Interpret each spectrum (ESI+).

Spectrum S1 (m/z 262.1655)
245.1386|100 C12H21O5+ (NH3 lost);227.1279|33 C12H19O4+ (H2O + NH3 lost);121.1014|23 C9H13+ (C3H11NO5 lost);163.1119|19 C11H15O+ (CH9NO4 lost);246.1418|16;139.1122|13 C9H15O+ (C3H9NO4 lost)
135.1171|9 C10H15+ (C2H9NO5 lost);209.1176|8 C12H17O3+ (2 H2O + NH3 lost);185.1176|7 C10H17O3+ (C2H7NO2 lost);145.1014|6 C11H13+ (CH11NO5 lost);58.0657|6;95.0856|6 C7H11+ (C5H13NO5 lost)
181.1225|6 C11H17O2+ (CH7NO3 lost);81.0701|5 C6H9+ (C6H15NO5 lost);167.1069|5 C10H15O2+ (C2H9NO3 lost);228.1316|5;107.0858|5 C8H11+ (C4H13NO5 lost);191.1073|5 C12H15O2+ (H9NO3 lost)
119.0858|4 C9H11+ (C3H13NO5 lost);79.0545|4 C6H7+ (C6H17NO5 lost);93.0699|4;111.1170|4
Call: The ion is C12H24NO5+. (p = 1.00). RT 3.1 min.

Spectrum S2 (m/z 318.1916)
265.1436|100 C15H21O4+ (2 H2O + NH3 lost);283.1542|48 C15H23O5+ (H2O + NH3 lost);99.0442|38 C5H7O2+;121.1015|34 C9H13+ (C6H15NO6 lost);101.0599|33 C5H9O2+;225.1127|25 C12H17O4+ (C3H11NO2 lost)
183.1020|24 C10H15O3+ (C5H13NO3 lost);247.1332|22 C15H19O3+ (H9NO3 lost);266.1469|18;118.0865|18;128.1072|17;204.1248|16
123.0807|13 C8H11O+ (C7H17NO5 lost);111.0806|13 C7H11O+;155.1066|13 C9H15O2+ (C6H13NO4 lost);219.1380|12 C14H19O2+ (CH9NO4 lost);165.0912|11 C10H13O2+ (C5H15NO4 lost);143.0707|11 C7H11O3+ (C8H17NO3 lost)
237.1487|11 C14H21O3+ (CH7NO3 lost);95.0492|11 C6H7O+;72.0811|10;139.0758|10 C8H11O2+ (C7H17NO4 lost)
Call: C15H28NO6+; most likely C15H24O6 as [M+NH4]+. No structure assigned. (p = 0.96). RT 2.8 min.

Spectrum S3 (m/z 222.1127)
222.1127|100 C12H16NO3+ precursor;58.0656|51 C3H8N+ (C9H8O3 lost);119.0495|50 C8H7O+ (C4H9NO2 lost);178.1230|47 C11H16NO+ (CO2 lost);124.0760|26 C7H10NO+ (C5H6O2 lost);165.0549|22 C9H9O3+ (C3H7N lost)
93.0700|19 C7H9+ (C5H7NO3 lost);91.0543|18 C7H7+ (C5H9NO3 lost);113.9640|14;135.0442|12 C8H7O2+ (C4H9NO lost);121.0649|12 C8H9O+ (C4H7NO2 lost);163.0391|10 C9H7O3+ (C3H9N lost)
141.9589|9;101.0599|7 C5H9O2+ (C7H7NO lost);137.0964|7 C9H13O+ (C3H3NO2 lost);79.0544|7 C6H7+ (C6H9NO3 lost);73.0287|7 C3H5O2+ (C9H11NO lost);81.0701|7 C6H9+ (C6H7NO3 lost)
107.0858|7 C8H11+ (C4H5NO3 lost);159.9693|7;163.1116|7 C11H15O+ (CHNO2 lost);95.0857|7 C7H11+ (C5H5NO3 lost)
Call: The ion is C12H16NO3+. (p = 0.99). RT 3.5 min.

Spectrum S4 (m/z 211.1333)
99.0441|100 C5H7O2+ (C7H12O lost);95.0492|43 C6H7O+ (C6H12O2 lost);169.1225|26 C10H17O2+ (C2H2O lost);109.0650|23 C7H9O+ (C5H10O2 lost);153.0912|16 C9H13O2+ (C3H6O lost);135.0807|13 C9H11O+ (C3H8O2 lost)
71.0495|11 C4H7O+ (C8H12O2 lost);151.1120|11 C10H15O+ (C2H4O2 lost);133.1015|7 C10H13+ (C2H6O3 lost);93.0700|6 C7H9+ (C5H10O3 lost);100.0475|6;211.1333|5 C12H19O3+ precursor
95.0856|4;111.0806|3;170.1258|3;107.0856|3;96.0526|3;175.1120|3
109.1013|2;193.1229|2
Call: The ion is C12H19O3+. (p = 1.00). RT 2.3 min.

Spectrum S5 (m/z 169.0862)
95.0856|100 C7H11+ (C2H2O3 lost);123.0806|100 C8H11O+ (CH2O2 lost);81.0701|56 C6H9+ (C3H4O3 lost);79.0545|36 C6H7+ (C3H6O3 lost);109.0650|29 C7H9O+ (C2H4O2 lost);151.0755|21 C9H11O2+ (H2O lost)
105.0700|21 C8H9+ (CH2O2 + H2O lost);169.0862|14 C9H13O3+ precursor;111.0442|13 C6H7O2+ (C3H6O lost);111.0806|12 C7H11O+ (C2H2O2 lost);67.0546|10 C5H7+ (C4H6O3 lost);96.0889|9
107.0857|9 C8H11+ (CH2O3 lost);124.0841|9;93.0700|9 C7H9+ (C2H4O3 lost);141.0914|7 C8H13O2+ (CO lost);97.0649|6 C6H9O+ (C3H4O2 lost);125.0600|6 C7H9O2+ (C2H4O lost)
125.0964|6;71.0495|6 C4H7O+ (C5H6O2 lost);123.1169|5;127.0755|5 C7H11O2+ (C2H2O lost)
Call: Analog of Terrein (CCCC1CC(=O)C(=O)C1=O); mass difference +14.0157, +CH2. Likely C9H12O3, observed as [M+H]+. The scaffold is a hypothesis. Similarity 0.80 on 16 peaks. RT 2.5 min.

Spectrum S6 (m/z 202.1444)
86.0602|100 C4H8NO+ (C6H12O2 lost);104.0707|16 C4H10NO2+ (C6H10O lost);71.0859|11 C5H11+ (C5H9NO3 lost);184.1335|6;87.0442|6 C4H7O2+ (C6H13NO lost);99.0806|6 C6H11O+ (C4H9NO2 lost)
119.0859|5;87.0635|5;137.0964|5;167.1068|4 C10H15O2+ (H2O + NH3 lost);121.1014|3 C9H13+ (CH7NO3 lost);123.0807|3 C8H11O+ (C2H9NO2 lost)
107.0857|3;95.0856|3 C7H11+ (C3H9NO3 lost);169.0861|3;149.0965|3;185.1178|3 C10H17O3+ (NH3 lost);139.1122|2
109.0650|2;120.0891|2;109.1015|2 C8H13+ (C2H7NO3 lost);86.0967|2
Call: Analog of GABA-C12:0 (CCCCCCCCCCCC(=O)NCCCC(=O)O); mass difference -84.0939, -C6H12. Formula C10H19NO3, [M+H]+. Reads as C6H12 fewer (shorter chain). Treat the relationship as a lead only. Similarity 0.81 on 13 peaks. RT 3.0 min.

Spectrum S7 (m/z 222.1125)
222.1126|100 C12H16NO3+ precursor;119.0494|60 C8H7O+ (C4H9NO2 lost);58.0656|56 C3H8N+ (C9H8O3 lost);178.1229|51 C11H16NO+ (CO2 lost);205.1339|24;91.0543|23 C7H7+ (C5H9NO3 lost)
93.0699|21 C7H9+ (C5H7NO3 lost);165.0548|18 C9H9O3+ (C3H7N lost);163.0390|14 C9H7O3+ (C3H9N lost);121.0649|13 C8H9O+ (C4H7NO2 lost);135.0443|13 C8H7O2+ (C4H9NO lost);83.0493|13 C5H7O+ (C7H9NO2 lost)
141.9589|11;79.0545|10 C6H7+ (C6H9NO3 lost);113.9639|8;123.0806|8 C8H11O+ (C4H5NO2 lost);179.1263|7;200.9731|7
60.0812|7 C3H10N+ (C9H6O3 lost);107.0856|6 C8H11+ (C4H5NO3 lost);205.1231|6;162.0914|6 C10H12NO+ (C2H4O2 lost)
Call: The ion is C12H16NO3+. (p = 1.00). RT 3.3 min.

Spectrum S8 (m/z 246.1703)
229.1438|100 C12H21O4+ (NH3 lost);147.1171|30 C11H15+ (CH9NO4 lost);124.0873|25;165.1277|20 C11H17O+ (CH7NO3 lost);211.1334|14 C12H19O3+ (H2O + NH3 lost);81.0701|13 C6H9+ (C6H15NO4 lost)
230.1467|13;71.0495|7 C4H7O+ (C8H17NO3 lost);123.1170|7 C9H15+ (C3H9NO4 lost);95.0857|7 C7H11+ (C5H13NO4 lost);121.1014|7 C9H13+ (C3H11NO4 lost);101.0598|6 C5H9O2+ (C7H15NO2 lost)
175.1120|6 C12H15O+ (H9NO3 lost);193.1229|6 C12H17O2+ (2 H2O + NH3 lost);119.0859|6 C9H11+ (C3H13NO4 lost);109.0650|6 C7H9O+ (C5H15NO3 lost);105.0701|5 C8H9+ (C4H15NO4 lost);157.1014|5 C12H13+ (H11NO4 lost)
67.0546|5 C5H7+ (C7H17NO4 lost);97.0649|5 C6H9O+ (C6H15NO3 lost);83.0858|4 C6H11+ (C6H13NO4 lost);55.0547|4 C4H7+ (C8H17NO4 lost)
Call: The ion is C12H24NO4+. (p = 1.00). RT 3.7 min.

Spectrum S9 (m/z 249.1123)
249.1122|100 C14H17O4+ precursor;159.0805|21 C11H11O+ (C3H6O3 lost);187.0757|17 C12H11O2+ (C2H6O2 lost);131.0858|10 C10H11+ (C4H6O4 lost);189.0913|9 C12H13O2+ (C2H4O2 lost);204.0784|9 C12H12O3+•
161.0961|6 C11H13O+ (C3H4O3 lost);231.1017|6 C14H15O3+ (H2O lost);129.0701|6 C10H9+ (C4H8O4 lost);157.0649|5 C11H9O+ (C3H8O3 lost);171.0807|4 C12H11O+ (C2H6O3 lost);221.1174|3 C13H17O3+ (CO lost)
199.0757|3 C13H11O2+ (CH6O2 lost);160.0837|3;143.0858|3 C11H11+ (C3H6O4 lost);216.0783|3 C13H12O3+•;145.0651|2 C10H9O+ (C4H8O3 lost);170.0729|2 C12H10O+•
128.0622|2;59.0496|2 C3H7O+ (C11H10O3 lost);188.0784|2;144.0572|2
Call: The ion is C14H17O4+. (p = 1.00). RT 2.8 min.

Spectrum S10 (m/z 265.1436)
265.1437|100 C15H21O4+ precursor;193.0865|50 C11H13O3+ (C4H8O lost);111.0442|43 C6H7O2+ (C9H14O2 lost);175.0757|30 C11H11O2+ (C4H10O2 lost);147.0807|22 C10H11O+ (C5H10O3 lost);159.1170|17 C12H15+ (C3H6O4 lost)
159.0807|15 C11H11O+ (C4H10O3 lost);187.1122|15 C13H15O+ (C2H6O3 lost);105.0700|14 C8H9+ (C7H12O4 lost);119.0858|13 C9H11+ (C6H10O4 lost);145.1015|13 C11H13+ (C4H8O4 lost);95.0492|12 C6H7O+ (C9H14O3 lost)
247.1332|12 C15H19O3+ (H2O lost);133.0651|11 C9H9O+ (C6H12O3 lost);189.0914|11 C12H13O2+ (C3H8O2 lost);155.1069|10 C9H15O2+ (C6H6O2 lost);131.0858|10 C10H11+ (C5H10O4 lost);211.1121|9 C15H15O+ (3 H2O lost)
199.1122|8 C14H15O+ (CH6O3 lost);229.1225|8 C15H17O2+ (2 H2O lost);93.0700|8 C7H9+ (C8H12O4 lost);194.0897|7
Call: The ion is C15H21O4+. (p = 1.00). RT 2.5 min.

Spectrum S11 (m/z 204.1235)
123.0807|100 C8H11O+ (CH7NO3 lost);187.0969|77 C9H15O4+ (NH3 lost);141.0913|40 C8H13O2+ (CH5NO2 lost);169.0861|37 C9H13O3+ (H2O + NH3 lost);151.0755|33 C9H11O2+ (2 H2O + NH3 lost);81.0701|20 C6H9+ (C3H9NO4 lost)
95.0856|20 C7H11+ (C2H7NO4 lost);79.0544|9 C6H7+ (C3H11NO4 lost);124.0840|9;188.1002|8;105.0700|8 C8H9+ (CH9NO4 lost);170.0894|4
152.0789|4;142.0946|3;101.0235|3;109.0650|2
Call: The ion is C9H18NO4+. (p = 1.00). RT 2.5 min.

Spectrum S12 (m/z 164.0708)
136.0761|100 C8H10NO+ (CO lost);164.0708|36 C9H10NO2+ precursor;137.0794|10;57.0704|8;89.0597|7;120.0810|6 C8H10N+ (CO2 lost)
123.0805|6;119.0858|5;93.0699|4 C7H9+ (C2HNO2 lost);107.0857|4;81.0701|3;121.1015|3
148.0635|3;105.0336|3;91.0543|3;135.1174|3;105.0701|3;137.0967|3
95.0493|2;55.0548|2;135.0921|2;140.0710|2
Call: The ion is C9H10NO2+. (p = 0.95). RT 3.1 min.

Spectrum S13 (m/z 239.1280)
105.0337|100 C7H5O+ (C6H14O3 lost);163.0756|95 C10H11O2+ (C3H8O2 lost);164.0790|11;106.0371|8;123.0807|7 C8H11O+ (C5H8O3 lost);59.0496|4
121.1015|2
Call: C13H19O4+; most likely C13H18O4 as [M+H]+. No structure assigned. (p = 0.97). RT 3.8 min.
Candidates for C13H18O4 [M+H]+, with the chance of each: 2-[2-(2-methoxyethoxy)ethoxy]-1-phenylethanone, COCCOCCOCC(=O)c1ccccc1, p=0.14; 1-(2-hydroxypropoxy)propan-2-yl benzoate, CC(O)COCC(C)OC(=O)c1ccccc1, p=0.09; none of these, p=0.77

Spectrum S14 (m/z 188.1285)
86.0966|100 C5H12N+ (C4H6O3 lost);142.1229|26 C8H16NO+ (CH2O2 lost);132.1022|23 C6H14NO2+ (C3H4O lost);57.0340|6 C3H5O+ (C6H13NO2 lost);87.0999|6;111.0807|3
125.0964|3;69.0702|3
Call: C9H18NO3+; most likely C9H17NO3 as [M+H]+. No structure assigned. Class: Carboxylic acids and derivatives. (p = 0.98). RT 2.7 min.
Candidates for C9H17NO3 [M+H]+, with the chance of each: 4-methyl-2-(propanoylamino)pentanoic acid, CCC(=O)NC(CC(C)C)C(=O)O, p=0.21; none of these, p=0.79

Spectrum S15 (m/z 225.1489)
149.0963|100 C10H13O+ (C3H8O2 lost);139.0757|88 C8H11O2+ (C5H10O lost);123.0807|81 C8H11O+ (C5H10O2 lost);99.0442|60 C5H7O2+ (C8H14O lost);199.0871|55;121.1014|52 C9H13+ (C4H8O3 lost)
207.1383|48 C13H19O2+ (H2O lost);93.0700|46 C7H9+ (C6H12O3 lost);119.0857|40 C9H11+ (C4H10O3 lost);107.0857|39 C8H11+ (C5H10O3 lost);161.1325|38 C12H17+ (CH2O2 + H2O lost);165.0549|30
125.0963|29 C8H13O+ (C5H8O2 lost);121.0650|28 C8H9O+ (C5H12O2 lost);71.0494|26 C4H7O+ (C9H14O2 lost);109.0650|26 C7H9O+ (C6H12O2 lost);207.1494|26;109.1014|26 C8H13+ (C5H8O3 lost)
97.0649|25 C6H9O+ (C7H12O2 lost);179.1432|24 C12H19O+ (CH2O2 lost);167.1069|23 C10H15O2+ (C3H6O lost);225.1486|23 C13H21O3+ precursor
Call: The ion is C13H21O3+. (p = 1.00). RT 2.5 min.

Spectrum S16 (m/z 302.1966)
267.1592|100 C15H23O4+ (H2O + NH3 lost);209.1176|66 C12H17O3+ (C3H11NO2 lost);249.1487|20 C15H21O3+ (2 H2O + NH3 lost);268.1625|15;97.0649|10 C6H9O+;210.1209|9
167.1069|8 C10H15O2+ (C5H13NO3 lost);251.1643|8;99.0441|8 C5H7O2+;231.1380|7 C15H19O2+ (H9NO3 lost);191.1070|7 C12H15O2+ (C3H13NO3 lost);123.0806|6 C8H11O+ (C7H17NO4 lost)
285.1228|6;93.0700|5 C7H9+;121.1014|5 C9H13+ (C6H15NO5 lost);101.0598|5 C5H9O2+;149.0964|5 C10H13O+ (C5H15NO4 lost);151.1120|4 C10H15O+ (C5H13NO4 lost)
207.1384|4 C13H19O2+ (C2H9NO3 lost);163.1117|4 C11H15O+ (C4H13NO4 lost);233.1536|4;132.0294|4
Call: C15H28NO5+; most likely C15H24O5 as [M+NH4]+. No structure assigned. (p = 0.98). RT 3.0 min.

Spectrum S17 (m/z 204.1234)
123.0807|100 C8H11O+ (CH7NO3 lost);151.0756|93 C9H11O2+ (2 H2O + NH3 lost);187.0969|89 C9H15O4+ (NH3 lost);169.0861|83 C9H13O3+ (H2O + NH3 lost);141.0913|24 C8H13O2+ (CH5NO2 lost);81.0701|17 C6H9+ (C3H9NO4 lost)
95.0856|16 C7H11+ (C2H7NO4 lost);109.0650|13 C7H9O+ (C2H9NO3 lost);170.0894|10;105.0701|9 C8H9+ (CH9NO4 lost);124.0841|9;152.0789|9
188.1001|8;79.0545|7 C6H7+ (C3H11NO4 lost);133.0651|4;143.1070|3;137.0600|3;127.0392|3
97.0649|3;171.1018|2;154.0865|2
Call: The ion is C9H18NO4+. (p = 1.00). RT 2.3 min.

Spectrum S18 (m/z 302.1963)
127.0756|100 C7H11O2+ (C8H17NO3 lost);99.0441|49 C5H7O2+;267.1593|30 C15H23O4+ (H2O + NH3 lost);167.1068|30 C10H15O2+ (C5H13NO3 lost);231.1381|28 C15H19O2+ (H9NO3 lost);249.1485|27 C15H21O3+ (2 H2O + NH3 lost)
83.0493|26 C5H7O+;101.0599|20 C5H9O2+;203.1434|19 C14H19O+ (CH9NO4 lost);107.0857|18 C8H11+ (C7H17NO5 lost);97.0649|18 C6H9O+;155.1067|18 C9H15O2+ (C6H13NO3 lost)
249.1852|17;181.1222|16 C11H17O2+ (C4H11NO3 lost);163.1120|16 C11H15O+ (C4H13NO4 lost);115.0754|16 C6H11O2+ (C9H17NO3 lost);95.0856|14 C7H11+;111.0805|14 C7H11O+ (C8H17NO4 lost)
159.1170|13 C12H15+ (C3H13NO5 lost);127.1120|13 C8H15O+ (C7H13NO4 lost);71.0494|13 C4H7O+;81.0700|13 C6H9+
Call: C15H28NO5+; most likely C15H24O5 as [M+NH4]+. No structure assigned. (p = 0.92). RT 2.8 min.

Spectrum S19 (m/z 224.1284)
224.1283|100 C12H18NO3+ precursor;165.0549|45 C9H9O3+ (C3H9N lost);93.0700|34 C7H9+ (C5H9NO3 lost);121.0651|22 C8H9O+ (C4H9NO2 lost);141.9590|15;113.9639|14
58.0656|14 C3H8N+ (C9H10O3 lost);159.9693|12;60.0813|10 C3H10N+ (C9H8O3 lost);79.0545|10 C6H7+ (C6H11NO3 lost);119.0493|8 C8H7O+ (C4H11NO2 lost);207.1380|6
95.0855|5 C7H11+ (C5H7NO3 lost);200.9729|5;81.0701|5 C6H9+ (C6H9NO3 lost);91.0542|5 C7H7+ (C5H11NO3 lost);131.9743|5;121.1014|4 C9H13+ (C3H5NO3 lost)
123.1171|4 C9H15+ (C3H3NO3 lost);137.0964|3 C9H13O+ (C3H5NO2 lost);208.1337|3;99.0440|3 C5H7O2+ (C7H11NO lost)
Call: The ion is C12H18NO3+. (p = 1.00). RT 3.7 min.

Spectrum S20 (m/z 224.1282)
224.1282|100 C12H18NO3+ precursor;179.1069|49 C11H15O2+ (CH3NO lost);124.0760|40 C7H10NO+ (C5H8O2 lost);161.0962|29 C11H13O+ (CH5NO2 lost);101.0598|22 C5H9O2+ (C7H9NO lost);111.0806|22 C7H11O+ (C5H7NO2 lost)
93.0700|21 C7H9+ (C5H9NO3 lost);165.0549|21 C9H9O3+ (C3H9N lost);189.0913|16 C12H13O2+ (H2O + NH3 lost);207.1384|16;207.1019|16 C12H15O3+ (NH3 lost);119.0857|15 C9H11+ (C3H7NO3 lost)
99.0441|14 C5H7O2+ (C7H11NO lost);123.0806|12 C8H11O+ (C4H7NO2 lost);133.1015|12 C10H13+ (C2H5NO3 lost);121.0650|12 C8H9O+ (C4H9NO2 lost);111.0442|11 C6H7O2+ (C6H11NO lost);149.0964|11 C10H13O+ (C2H5NO2 lost)
151.1119|10 C10H15O+ (C2H3NO2 lost);55.0547|10 C4H7+ (C8H11NO3 lost);95.0492|10 C6H7O+ (C6H11NO2 lost);125.0964|9 C8H13O+ (C4H5NO2 lost)
Call: The ion is C12H18NO3+. (p = 0.99). RT 2.8 min.

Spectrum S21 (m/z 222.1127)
120.0810|100 C8H10N+ (C4H6O3 lost);148.0759|87 C9H10NO+ (C3H6O2 lost);222.1126|36 C12H16NO3+ precursor;166.0864|31 C9H12NO2+ (C3H4O lost);178.1229|19 C11H16NO+ (CO2 lost);119.0494|18 C8H7O+ (C4H9NO2 lost)
58.0656|16 C3H8N+ (C9H8O3 lost);121.0842|8;93.0700|8 C7H9+ (C5H7NO3 lost);149.0793|8;165.0546|7 C9H9O3+ (C3H7N lost);91.0543|6 C7H7+ (C5H9NO3 lost)
176.1075|5 C11H14NO+ (CH2O2 lost);57.0340|5 C3H5O+ (C9H11NO2 lost);135.0444|5 C8H7O2+ (C4H9NO lost);163.0390|5 C9H7O3+ (C3H9N lost);99.0441|5 C5H7O2+ (C7H9NO lost);121.0650|4
149.0597|4;178.0500|4;163.1118|3;141.9589|3
Call: C12H16NO3+; most likely C12H15NO3 as [M+H]+. No structure assigned. (p = 0.94). RT 3.0 min.

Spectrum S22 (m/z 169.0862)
123.0807|100 C8H11O+ (CH2O2 lost);95.0856|64 C7H11+ (C2H2O3 lost);138.0917|30;151.0756|25 C9H11O2+ (H2O lost);169.0861|24 C9H13O3+ precursor;81.0701|16 C6H9+ (C3H4O3 lost)
125.0600|16 C7H9O2+ (C2H4O lost);110.0602|14;105.0700|14 C8H9+ (CH2O2 + H2O lost);97.0649|13 C6H9O+ (C3H4O2 lost);110.0966|13;79.0545|13 C6H7+ (C3H6O3 lost)
109.0650|11 C7H9O+ (C2H4O2 lost);140.1073|10;124.0841|8;67.0546|6 C5H7+ (C4H6O3 lost);99.0441|6 C5H7O2+ (C4H6O lost);85.0649|5 C5H9O+ (C4H4O2 lost)
96.0889|5;69.0703|4;113.0599|4;143.0706|4
Call: The ion is C9H13O3+. (p = 1.00) Co-elutes with S17, which gives this ion as a fragment: possibly formed in the source. RT 2.3 min.

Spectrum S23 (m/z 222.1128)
222.1126|100 C12H16NO3+ precursor;58.0656|52 C3H8N+ (C9H8O3 lost);178.1229|50 C11H16NO+ (CO2 lost);119.0494|48 C8H7O+ (C4H9NO2 lost);165.0549|18 C9H9O3+ (C3H7N lost);91.0543|18 C7H7+ (C5H9NO3 lost)
93.0700|15 C7H9+ (C5H7NO3 lost);141.9590|14;163.0390|13 C9H7O3+ (C3H9N lost);135.0443|12 C8H7O2+ (C4H9NO lost);121.0650|9 C8H9O+ (C4H7NO2 lost);113.9640|9
179.1264|8;73.0287|6 C3H5O2+ (C9H11NO lost);123.0807|6 C8H11O+ (C4H5NO2 lost);163.1118|5 C11H15O+ (CHNO2 lost);120.0527|5;60.0813|5 C3H10N+ (C9H6O3 lost)
59.0734|5;95.0856|4 C7H11+ (C5H5NO3 lost);155.9746|4;121.1014|3 C9H13+ (C3H3NO3 lost)
Call: The ion is C12H16NO3+. (p = 1.00). RT 3.7 min.

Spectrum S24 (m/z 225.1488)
207.1382|100 C13H19O2+ (H2O lost);99.0441|68 C5H7O2+ (C8H14O lost);149.0963|48 C10H13O+ (C3H8O2 lost);109.1013|45 C8H13+ (C5H8O3 lost);93.0700|40 C7H9+ (C6H12O3 lost);167.1068|40 C10H15O2+ (C3H6O lost)
137.0964|37 C9H13O+ (C4H8O2 lost);123.0806|34 C8H11O+ (C5H10O2 lost);125.0964|34 C8H13O+ (C5H8O2 lost);165.0548|31;225.1491|26 C13H21O3+ precursor;71.0495|23 C4H7O+ (C9H14O2 lost)
165.1277|23 C11H17O+ (C2H4O2 lost);121.0649|22 C8H9O+ (C5H12O2 lost);151.1120|22 C10H15O+ (C3H6O2 lost);121.1015|22 C9H13+ (C4H8O3 lost);107.0856|22 C8H11+ (C5H10O3 lost);109.0650|19 C7H9O+ (C6H12O2 lost)
119.0857|18 C9H11+ (C4H10O3 lost);189.1281|18 C13H17O+ (2 H2O lost);79.0545|18 C6H7+ (C7H14O3 lost);81.0701|18 C6H9+ (C7H12O3 lost)
Call: The ion is C13H21O3+. (p = 1.00). RT 3.0 min.

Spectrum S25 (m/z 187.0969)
123.0806|100 C8H11O+ (CH2O2 + H2O lost);95.0856|38 C7H11+ (C2H4O4 lost);81.0701|27 C6H9+ (C3H6O4 lost);151.0755|21 C9H11O2+ (2 H2O lost);141.0913|17 C8H13O2+ (CH2O2 lost);79.0544|14 C6H7+ (C3H8O4 lost)
105.0700|12 C8H9+ (CH6O4 lost);124.0840|9;187.0968|8 C9H15O4+ precursor;169.0861|7 C9H13O3+ (H2O lost);96.0889|3;101.0234|2
152.0789|2
Call: The ion is C9H15O4+. (p = 1.00). RT 2.5 min.

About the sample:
Source: Homo sapiens
Instrument: Q Exactive
Study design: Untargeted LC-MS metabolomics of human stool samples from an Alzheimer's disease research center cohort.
Run details: material: stool
Study: U19 Stanford ADRC Samples
Tags: metabolomics, stool samples
